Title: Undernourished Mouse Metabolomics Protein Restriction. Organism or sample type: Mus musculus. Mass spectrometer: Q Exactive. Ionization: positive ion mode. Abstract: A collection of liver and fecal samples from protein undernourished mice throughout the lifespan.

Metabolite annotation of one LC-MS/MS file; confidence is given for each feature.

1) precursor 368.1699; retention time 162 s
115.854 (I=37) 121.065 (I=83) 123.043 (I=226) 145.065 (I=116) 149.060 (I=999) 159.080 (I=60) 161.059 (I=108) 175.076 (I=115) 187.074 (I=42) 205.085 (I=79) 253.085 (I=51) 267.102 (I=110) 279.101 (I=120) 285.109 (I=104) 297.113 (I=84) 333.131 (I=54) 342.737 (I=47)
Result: C18H26NO7+; most likely C18H22O7 as [M+NH4]+. No structure assigned.
Annotated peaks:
- 297.113 C18H17O4+ (loss of H9NO3)
- 279.101 C18H15O3+ (loss of H11NO4)
- 267.102 C17H15O3+
- 253.085 C16H13O3+
- 205.085 C12H13O3+
- 187.074 C12H11O2+
- 175.076 C11H11O2+
- 161.059 C10H9O2+
- 159.080 C11H11O+
- 149.060 C9H9O2+
- 145.065 C10H9O+
- 123.043 C7H7O2+
- 121.065 C8H9O+

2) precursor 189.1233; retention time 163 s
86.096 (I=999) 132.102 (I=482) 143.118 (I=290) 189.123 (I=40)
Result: C8H17N2O3+; most likely C8H16N2O3 as [M+H]+. No structure assigned.
Annotated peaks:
- 189.123 precursor
- 143.118 C7H15N2O+ (loss of CH2O2)
- 132.102 C6H14NO2+ (loss of C2H3NO)
- 86.096 C5H12N+
Ranked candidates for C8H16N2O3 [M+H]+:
- Gly-Ile, CCC(C)C(NC(=O)CN)C(=O)O: 0.16
- Gly-Leu, CC(C)CC(NC(=O)CN)C(=O)O: 0.12
- none of these: 0.72

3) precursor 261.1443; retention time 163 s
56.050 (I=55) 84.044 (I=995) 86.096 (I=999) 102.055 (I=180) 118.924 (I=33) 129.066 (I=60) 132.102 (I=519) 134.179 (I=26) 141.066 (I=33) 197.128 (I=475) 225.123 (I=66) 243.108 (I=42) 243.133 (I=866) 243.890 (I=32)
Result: C11H21N2O5+; most likely C11H20N2O5 as [M+H]+. No structure assigned. Class: Carboxylic acids and derivatives.
Annotated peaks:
- 243.133 C11H19N2O4+ (loss of H2O)
- 225.123 C11H17N2O3+ (loss of 2 H2O)
- 197.128 C10H17N2O2+ (loss of CH2O2 + H2O)
- 132.102 C6H14NO2+
- 129.066 C5H9N2O2+
- 102.055 C4H8NO2+
- 86.096 C5H12N+
- 84.044 C4H6NO+
- 56.050 C3H6N+
Ranked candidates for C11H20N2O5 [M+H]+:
- glutamylisoleucine, CCC(C)C(NC(=O)C(N)CCC(=O)O)C(=O)O: 0.43
- Glu-Leu, CC(C)CC(NC(=O)C(N)CCC(=O)O)C(=O)O: 0.03
- gamma-Glu-Ile, CCC(C)C(NC(=O)CCC(N)C(=O)O)C(=O)O: 0.03
- none of these: 0.51
